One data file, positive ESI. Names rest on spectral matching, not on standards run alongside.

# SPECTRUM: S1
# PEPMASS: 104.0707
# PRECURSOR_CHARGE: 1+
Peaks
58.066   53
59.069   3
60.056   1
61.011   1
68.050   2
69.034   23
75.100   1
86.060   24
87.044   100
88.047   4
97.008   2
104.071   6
Ion C4H10NO2+, likely [M+H]+ of C4H9NO2; structure open. Observed at 1.4 min.
Annotated peaks: 104.071 precursor; 87.044 C4H7O2+ loss of NH3; 86.060 C4H8NO+ loss of H2O; 69.034 C4H5O+ loss of H2O + NH3; 58.066 C3H8N+ loss of CH2O2
Possible structures for C4H9NO2 [M+H]+ (probability): gamma-Aminobutyric acid, NCCCC(=O)O 19%; something else 81%

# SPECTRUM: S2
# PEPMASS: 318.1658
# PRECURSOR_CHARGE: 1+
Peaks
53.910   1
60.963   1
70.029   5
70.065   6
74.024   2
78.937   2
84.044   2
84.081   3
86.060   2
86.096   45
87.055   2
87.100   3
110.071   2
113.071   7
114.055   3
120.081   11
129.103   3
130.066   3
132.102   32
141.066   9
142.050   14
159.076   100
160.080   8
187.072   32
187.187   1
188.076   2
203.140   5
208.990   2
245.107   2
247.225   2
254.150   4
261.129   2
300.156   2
Ion C13H24N3O6+, likely [M+H]+ of C13H23N3O6; structure open. Observed at 1.1 min.
Annotated peaks: 203.140 C9H19N2O3+; 187.072 C7H11N2O4+; 159.076 C6H11N2O3+; 142.050 C6H8NO3+; 141.066 C6H9N2O2+; 132.102 C6H14NO2+; 120.081 C8H10N+; 113.071 C5H9N2O+; 86.096 C5H12N+; 70.065 C4H8N+; 70.029 C3H4NO+
Possible structures for C13H23N3O6 [M+H]+ (probability): Asp-Ala-Leu, CC(C)CC(NC(=O)C(C)NC(=O)C(N)CC(=O)O)C(=O)O 18%; Asp-Ala-Ile, CCC(C)C(NC(=O)C(C)NC(=O)C(N)CC(=O)O)C(=O)O 11%; something else 71%

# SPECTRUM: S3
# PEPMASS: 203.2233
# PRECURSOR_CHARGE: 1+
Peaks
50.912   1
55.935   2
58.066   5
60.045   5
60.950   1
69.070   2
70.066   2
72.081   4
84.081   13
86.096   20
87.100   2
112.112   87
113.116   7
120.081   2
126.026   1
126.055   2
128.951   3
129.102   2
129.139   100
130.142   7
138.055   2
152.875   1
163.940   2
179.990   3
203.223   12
Spermine, C10H26N4, [M+H]+, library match (level 2). SMILES NCCCNCCCCNCCCN. Observed at 0.9 min.
Annotated peaks: 203.223 precursor; 129.139 C7H17N2+ (*CCCCNCCCN); 84.081 C5H10N+; 72.081 C4H10N+; 58.066 C3H8N+

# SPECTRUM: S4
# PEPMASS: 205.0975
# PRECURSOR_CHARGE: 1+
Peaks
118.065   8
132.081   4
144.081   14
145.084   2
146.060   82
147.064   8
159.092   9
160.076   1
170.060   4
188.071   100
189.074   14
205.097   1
[M+H]+, C11H12N2O2, NC(Cc1c[nH]c2ccccc12)C(=O)O, Tryptophan [level 2] Ambiguous: O=C(O)CNCc1c[nH]c2ccccc12 fits too. Observed at 1.2 min.
Annotated peaks: 205.097 precursor; 188.071 C11H10NO2+ loss of NH3; 170.060 C11H8NO+ loss of H2O + NH3; 160.076 C10H10NO+ loss of CH3NO; 159.092 C10H11N2+ loss of CH2O2; 146.060 C9H8NO+ loss of C2H5NO; 144.081 C10H10N+ loss of CH3NO2; 132.081 C9H10N+ loss of C2H3NO2; 118.065 C8H8N+ loss of C3H5NO2

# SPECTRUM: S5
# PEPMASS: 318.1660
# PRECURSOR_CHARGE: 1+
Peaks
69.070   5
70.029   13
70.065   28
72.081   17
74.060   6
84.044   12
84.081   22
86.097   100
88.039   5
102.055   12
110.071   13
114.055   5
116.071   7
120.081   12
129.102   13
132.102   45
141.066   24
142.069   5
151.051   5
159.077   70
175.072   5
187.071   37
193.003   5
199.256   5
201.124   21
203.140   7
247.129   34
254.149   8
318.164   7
Ion C13H24N3O6+, likely [M+H]+ of C13H23N3O6; structure open. Observed at 0.9 min.
Annotated peaks: 318.164 precursor; 254.149 C12H20N3O3+ loss of CH2O2 + H2O; 247.129 C10H19N2O5+ loss of C3H5NO; 203.140 C9H19N2O3+; 201.124 C9H17N2O3+; 187.071 C7H11N2O4+; 175.072 C6H11N2O4+; 159.077 C6H11N2O3+; 151.051 C7H7N2O2+; 141.066 C6H9N2O2+; 132.102 C6H14NO2+; 129.102 C6H13N2O+; 120.081 C8H10N+; 116.071 C5H10NO2+; 114.055 C5H8NO2+; 110.071 C5H8N3+; 102.055 C4H8NO2+; 88.039 C3H6NO2+; 86.097 C5H12N+; 84.081 C5H10N+; 84.044 C4H6NO+; 74.060 C3H8NO+; 72.081 C4H10N+; 70.065 C4H8N+; 70.029 C3H4NO+; 69.070 C5H9+
Possible structures for C13H23N3O6 [M+H]+ (probability): Glu-Gly-Ile, CCC(C)C(NC(=O)CNC(=O)C(N)CCC(=O)O)C(=O)O 9%; Glu-Gly-Leu, CC(C)CC(NC(=O)CNC(=O)C(N)CCC(=O)O)C(=O)O 4%; Gly-Glu-Ile, CCC(C)C(NC(=O)C(CCC(=O)O)NC(=O)CN)C(=O)O 4%; Gly-Glu-Leu, CC(C)CC(NC(=O)C(CCC(=O)O)NC(=O)CN)C(=O)O 3%; something else 80%

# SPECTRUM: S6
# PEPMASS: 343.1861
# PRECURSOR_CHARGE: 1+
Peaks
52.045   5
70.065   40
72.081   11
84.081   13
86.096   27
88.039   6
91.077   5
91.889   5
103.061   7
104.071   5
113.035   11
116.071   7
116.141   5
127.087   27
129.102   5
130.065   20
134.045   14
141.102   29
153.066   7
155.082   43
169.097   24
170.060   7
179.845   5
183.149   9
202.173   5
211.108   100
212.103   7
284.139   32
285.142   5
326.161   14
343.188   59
Best ion formula, uncertain: C16H27N2O6+. Observed at 1.2 min.
Annotated peaks: 343.188 precursor; 326.161 C16H24NO6+ loss of NH3; 211.108 C10H15N2O3+; 183.149 C10H19N2O+; 170.060 C11H8NO+; 169.097 C8H13N2O2+; 155.082 C7H11N2O2+; 153.066 C7H9N2O2+; 141.102 C7H13N2O+; 134.045 C4H8NO4+; 130.065 C9H8N+; 129.102 C6H13N2O+; 127.087 C6H11N2O+; 116.071 C5H10NO2+; 113.035 C4H5N2O2+; 104.071 C4H10NO2+; 88.039 C3H6NO2+; 86.096 C5H12N+; 84.081 C5H10N+; 72.081 C4H10N+; 70.065 C4H8N+

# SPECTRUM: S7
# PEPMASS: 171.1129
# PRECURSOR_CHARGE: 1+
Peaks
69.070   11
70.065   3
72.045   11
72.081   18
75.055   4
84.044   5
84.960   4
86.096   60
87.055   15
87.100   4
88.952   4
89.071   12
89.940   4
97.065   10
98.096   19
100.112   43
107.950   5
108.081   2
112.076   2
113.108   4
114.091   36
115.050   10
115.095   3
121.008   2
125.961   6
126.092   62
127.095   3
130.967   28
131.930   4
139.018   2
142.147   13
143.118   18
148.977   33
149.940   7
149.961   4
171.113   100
Ion C8H15N2O2+, likely [M+H]+ of C8H14N2O2; structure open. Observed at 1.1 min.
Annotated peaks: 171.113 precursor; 143.118 C7H15N2O+ loss of CO; 126.092 C7H12NO+ loss of CH3NO; 115.050 C4H7N2O2+ loss of C4H8; 114.091 C6H12NO+ loss of C2H3NO; 113.108 C6H13N2+ loss of C2H2O2; 100.112 C6H14N+ loss of C2HNO2; 98.096 C6H12N+ loss of C2H3NO2; 97.065 C6H9O+ loss of C2H6N2O; 89.071 C3H9N2O+ loss of C5H6O; 87.055 C3H7N2O+ loss of C5H8O; 86.096 C5H12N+ loss of C3H3NO2; 84.044 C4H6NO+ loss of C4H9NO; 75.055 C2H7N2O+ loss of C6H8O; 72.081 C4H10N+ loss of C4H5NO2; 72.045 C3H6NO+ loss of C5H9NO; 70.065 C4H8N+; 69.070 C5H9+
Possible structures for C8H14N2O2 [M+H]+ (probability): 3-(2-methylpropyl)piperazine-2,5-dione, CC(C)CC1NC(=O)CNC1=O 7%; CCC(C)C1NC(=O)CNC1=O 3%; something else 90%

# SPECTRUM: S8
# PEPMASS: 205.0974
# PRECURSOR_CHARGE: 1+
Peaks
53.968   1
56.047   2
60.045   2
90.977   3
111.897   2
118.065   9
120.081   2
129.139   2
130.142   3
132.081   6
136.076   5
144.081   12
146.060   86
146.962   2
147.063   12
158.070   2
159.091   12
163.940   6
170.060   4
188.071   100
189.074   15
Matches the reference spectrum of Tryptophan. Formula C11H12N2O2, ion [M+H]+, structure NC(Cc1c[nH]c2ccccc12)C(=O)O. Alternative with the same formula: O=C(O)CNCc1c[nH]c2ccccc12. Observed at 1.4 min.
Annotated peaks: 188.071 C11H10NO2+ loss of NH3; 170.060 C11H8NO+ loss of H2O + NH3; 159.091 C10H11N2+ loss of CH2O2; 146.060 C9H8NO+ loss of C2H5NO; 144.081 C10H10N+ loss of CH3NO2; 132.081 C9H10N+ loss of C2H3NO2; 118.065 C8H8N+ loss of C3H5NO2

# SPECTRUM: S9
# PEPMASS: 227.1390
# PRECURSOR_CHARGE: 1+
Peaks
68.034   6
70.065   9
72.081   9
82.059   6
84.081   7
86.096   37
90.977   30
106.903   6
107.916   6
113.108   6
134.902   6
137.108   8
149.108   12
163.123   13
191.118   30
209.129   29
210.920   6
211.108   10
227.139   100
The ion is C11H19N2O3+. Observed at 1.8 min.
Annotated peaks: 227.139 precursor; 211.108 C10H15N2O3+ loss of CH4; 209.129 C11H17N2O2+ loss of H2O; 191.118 C11H15N2O+ loss of 2 H2O; 163.123 C10H15N2+ loss of CH2O2 + H2O; 149.108 C9H13N2+ loss of C2H6O3; 137.108 C8H13N2+ loss of C3H6O3; 113.108 C6H13N2+; 86.096 C5H12N+; 84.081 C5H10N+; 72.081 C4H10N+; 70.065 C4H8N+

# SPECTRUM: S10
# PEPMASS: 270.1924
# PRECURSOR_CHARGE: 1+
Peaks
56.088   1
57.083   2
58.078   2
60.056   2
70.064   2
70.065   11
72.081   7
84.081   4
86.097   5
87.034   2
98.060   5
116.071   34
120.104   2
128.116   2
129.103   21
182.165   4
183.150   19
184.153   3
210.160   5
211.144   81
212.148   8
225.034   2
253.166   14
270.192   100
Ion C12H24N5O2+, likely [M+H]+ of C12H23N5O2; structure open. Observed at 1.1 min.
Annotated peaks: 270.192 precursor; 253.166 C12H21N4O2+ loss of NH3; 211.144 C11H19N2O2+ loss of CH5N3; 210.160 C11H20N3O+ loss of CH4N2O; 183.150 C10H19N2O+ loss of C2H5N3O; 182.165 C10H20N3+ loss of C2H4N2O2; 129.103 C6H13N2O+; 116.071 C5H10NO2+; 98.060 C5H8NO+; 86.097 C5H12N+; 84.081 C5H10N+; 72.081 C4H10N+; 70.065 C4H8N+
Possible structures for C12H23N5O2 [M+H]+ (probability): cyclo(L-Leu-Arg), CC(C)CC1NC(=O)C(CCCNC(=N)N)NC1=O 36%; CCC(C)C1NC(=O)C(CCCNC(=N)N)NC1=O (in silico) 8%; something else 56%

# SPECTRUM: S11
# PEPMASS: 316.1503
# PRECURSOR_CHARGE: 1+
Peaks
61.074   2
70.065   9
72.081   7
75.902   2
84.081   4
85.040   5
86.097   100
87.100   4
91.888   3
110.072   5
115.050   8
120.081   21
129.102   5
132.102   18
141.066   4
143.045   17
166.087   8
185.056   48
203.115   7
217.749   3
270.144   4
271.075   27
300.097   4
Ion C13H22N3O6+, likely [M+H]+ of C13H21N3O6; structure open. Observed at 1.4 min.
Annotated peaks: 185.056 C7H9N2O4+; 166.087 C9H12NO2+; 143.045 C5H7N2O3+; 141.066 C6H9N2O2+; 132.102 C6H14NO2+; 129.102 C6H13N2O+; 120.081 C8H10N+; 115.050 C4H7N2O2+; 110.072 C5H8N3+; 86.097 C5H12N+; 85.040 C3H5N2O+; 72.081 C4H10N+; 70.065 C4H8N+

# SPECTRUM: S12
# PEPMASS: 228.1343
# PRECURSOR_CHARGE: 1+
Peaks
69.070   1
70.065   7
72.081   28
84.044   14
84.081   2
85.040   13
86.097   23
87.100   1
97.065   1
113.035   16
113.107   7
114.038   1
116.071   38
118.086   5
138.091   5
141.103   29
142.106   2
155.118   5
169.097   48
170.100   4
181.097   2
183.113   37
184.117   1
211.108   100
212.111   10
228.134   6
The ion is C10H18N3O3+. Observed at 0.9 min.
Annotated peaks: 228.134 precursor; 211.108 C10H15N2O3+ loss of NH3; 183.113 C9H15N2O2+ loss of CH3NO; 169.097 C8H13N2O2+ loss of C2H5NO; 155.118 C8H15N2O+ loss of C2H3NO2; 141.103 C7H13N2O+ loss of C3H5NO2; 138.091 C8H12NO+ loss of C2H6N2O2; 118.086 C5H12NO2+; 116.071 C5H10NO2+; 113.107 C6H13N2+; 113.035 C4H5N2O2+; 86.097 C5H12N+; 85.040 C3H5N2O+; 84.044 C4H6NO+; 72.081 C4H10N+; 70.065 C4H8N+
Possible structures for C10H17N3O3 [M+H]+ (probability): CC(C)CC1NC(=O)C(CC(N)=O)NC1=O 18%; Cordycedipeptide A, CCC(C)C1NC(=O)C(CC(N)=O)NC1=O 15%; something else 67%

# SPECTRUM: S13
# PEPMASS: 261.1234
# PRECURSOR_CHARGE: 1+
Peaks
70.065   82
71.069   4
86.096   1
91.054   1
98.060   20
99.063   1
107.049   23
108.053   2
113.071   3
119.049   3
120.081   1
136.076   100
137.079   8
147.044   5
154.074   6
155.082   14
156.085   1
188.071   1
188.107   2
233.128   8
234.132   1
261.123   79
Level 2: cyclo(tyrosyl-prolyl) | C14H16N2O3 | [M+H]+ | O=C1C(Cc2ccc(O)cc2)N=C(O)C2CCCN12. Observed at 1.8 min.
Annotated peaks: 261.123 precursor; 233.128 C13H17N2O2+ loss of CO; 188.107 C12H14NO+ loss of C2H3NO2; 155.082 C7H11N2O2+ (*C1N=C(O)C2CCCN2C1=O); 147.044 C9H7O2+; 136.076 C8H10NO+ tyrosine immonium; 119.049 C8H7O+; 113.071 C5H9N2O+; 107.049 C7H7O+ hydroxybenzyl; 98.060 C5H8NO+; 70.065 C4H8N+ pyrrolinium (proline/pyrrolidine immonium)

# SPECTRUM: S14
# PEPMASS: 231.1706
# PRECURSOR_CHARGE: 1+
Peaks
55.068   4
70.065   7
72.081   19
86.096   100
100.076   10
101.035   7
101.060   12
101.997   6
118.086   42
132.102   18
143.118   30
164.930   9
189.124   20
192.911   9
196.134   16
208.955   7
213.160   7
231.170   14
Ion C11H23N2O3+, likely [M+H]+ of C11H22N2O3; structure open. Observed at 1.5 min.
Annotated peaks: 231.170 precursor; 213.160 C11H21N2O2+ loss of H2O; 196.134 C11H18NO2+ loss of H2O + NH3; 189.124 C8H17N2O3+ loss of C3H6; 143.118 C7H15N2O+ loss of C4H8O2; 132.102 C6H14NO2+ loss of C5H9NO; 118.086 C5H12NO2+; 101.060 C5H9O2+; 101.035 C3H5N2O2+; 100.076 C5H10NO+; 86.096 C5H12N+; 72.081 C4H10N+; 70.065 C4H8N+

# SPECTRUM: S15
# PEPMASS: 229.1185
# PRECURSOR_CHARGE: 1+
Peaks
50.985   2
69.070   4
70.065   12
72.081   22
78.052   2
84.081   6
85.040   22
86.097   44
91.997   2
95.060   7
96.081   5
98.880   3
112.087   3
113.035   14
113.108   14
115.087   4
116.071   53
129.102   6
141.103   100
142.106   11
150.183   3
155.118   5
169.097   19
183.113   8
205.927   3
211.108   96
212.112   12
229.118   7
Ion C10H17N2O4+, likely [M+H]+ of C10H16N2O4; structure open. Likely class: Carboxylic acids and derivatives. Observed at 1.2 min.
Annotated peaks: 229.118 precursor; 211.108 C10H15N2O3+ loss of H2O; 183.113 C9H15N2O2+ loss of CH2O2; 169.097 C8H13N2O2+ loss of C2H4O2; 155.118 C8H15N2O+ loss of C2H2O3; 141.103 C7H13N2O+ loss of C3H4O3; 129.102 C6H13N2O+; 116.071 C5H10NO2+; 115.087 C5H11N2O+; 113.108 C6H13N2+; 113.035 C4H5N2O2+; 96.081 C6H10N+; 95.060 C5H7N2+; 86.097 C5H12N+; 85.040 C3H5N2O+; 84.081 C5H10N+; 72.081 C4H10N+; 70.065 C4H8N+
Possible structures for C10H16N2O4 [M+H]+ (probability): CC(C)CC1NC(=O)C(CC(=O)O)NC1=O 17%; 2-(5-butan-2-yl-3,6-dioxopiperazin-2-yl)acetic acid, CCC(C)C1NC(=O)C(CC(=O)O)NC1=O (in silico) 4%; something else 79%

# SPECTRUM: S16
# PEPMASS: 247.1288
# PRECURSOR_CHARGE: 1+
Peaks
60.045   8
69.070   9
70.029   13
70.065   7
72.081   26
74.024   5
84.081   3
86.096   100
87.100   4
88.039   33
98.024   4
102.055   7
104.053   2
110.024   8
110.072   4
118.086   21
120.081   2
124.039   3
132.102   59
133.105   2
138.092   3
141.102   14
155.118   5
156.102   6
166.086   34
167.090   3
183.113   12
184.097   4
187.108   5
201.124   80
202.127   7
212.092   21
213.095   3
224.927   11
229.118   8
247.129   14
Ion C10H19N2O5+, likely [M+H]+ of C10H18N2O5; structure open. Observed at 0.8 min.
Annotated peaks: 247.129 precursor; 229.118 C10H17N2O4+ loss of H2O; 212.092 C10H14NO4+ loss of H2O + NH3; 201.124 C9H17N2O3+ loss of CH2O2; 187.108 C8H15N2O3+ loss of C2H4O2; 183.113 C9H15N2O2+ loss of CH2O2 + H2O; 166.086 C9H12NO2+ loss of CH7NO3; 156.102 C8H14NO2+ loss of C2H5NO3; 155.118 C8H15N2O+ loss of C2H4O4; 141.102 C7H13N2O+; 132.102 C6H14NO2+; 118.086 C5H12NO2+; 110.024 C5H4NO2+; 102.055 C4H8NO2+; 98.024 C4H4NO2+; 88.039 C3H6NO2+; 86.096 C5H12N+; 74.024 C2H4NO2+; 72.081 C4H10N+; 70.065 C4H8N+; 70.029 C3H4NO+; 69.070 C5H9+; 60.045 C2H6NO+
Possible structures for C10H18N2O5 [M+H]+ (probability): beta-Aspartylleucine, CC(C)CC(NC(=O)CC(N)C(=O)O)C(=O)O 43%; Asp-Ile, CCC(C)C(NC(=O)C(N)CC(=O)O)C(=O)O 3%; something else 54%

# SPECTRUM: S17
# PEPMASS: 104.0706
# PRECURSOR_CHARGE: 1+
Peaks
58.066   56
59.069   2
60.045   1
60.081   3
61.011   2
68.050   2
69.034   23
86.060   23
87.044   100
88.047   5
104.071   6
Ion C4H10NO2+, likely [M+H]+ of C4H9NO2; structure open. Observed at 0.9 min.
Annotated peaks: 104.071 precursor; 87.044 C4H7O2+ loss of NH3; 86.060 C4H8NO+ loss of H2O; 69.034 C4H5O+ loss of H2O + NH3; 58.066 C3H8N+ loss of CH2O2
Possible structures for C4H9NO2 [M+H]+ (probability): gamma-Aminobutyric acid, NCCCC(=O)O 19%; something else 81%

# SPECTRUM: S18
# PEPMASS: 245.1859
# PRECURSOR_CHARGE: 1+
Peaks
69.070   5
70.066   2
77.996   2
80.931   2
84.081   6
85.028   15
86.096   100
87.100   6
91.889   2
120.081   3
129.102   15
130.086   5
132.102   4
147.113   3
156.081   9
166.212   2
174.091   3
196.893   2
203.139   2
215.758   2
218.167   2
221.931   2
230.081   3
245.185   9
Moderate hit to Leucylleucine, O=C(O)C(CC(C)C)NC(=O)C(N)CC(C)C; C12H24N2O3 as [M+H]+. The formula is firmer than the structure. Ambiguous: H-Leu-Ile-OH (CCC(C)C(NC(=O)C(N)CC(C)C)C(=O)O) fits too. Observed at 1.8 min.
Annotated peaks: 245.185 precursor; 132.102 C6H14NO2+; 129.102 C6H13N2O+; 120.081 C8H10N+; 86.096 C5H12N+; 84.081 C5H10N+; 70.066 C4H8N+

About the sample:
Organism or sample type: Clostridium histolytica
MS platform: Q Exactive
Preparation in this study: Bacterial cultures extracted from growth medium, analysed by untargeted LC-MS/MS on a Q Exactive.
Material: bacterial culture
Time: 72 h
Treatment: no bile acids (control)
Strain: G900142225 | Hathewaya histolytica AO25
Study: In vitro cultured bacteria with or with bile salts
Tags: Bile acids, Mono-culture
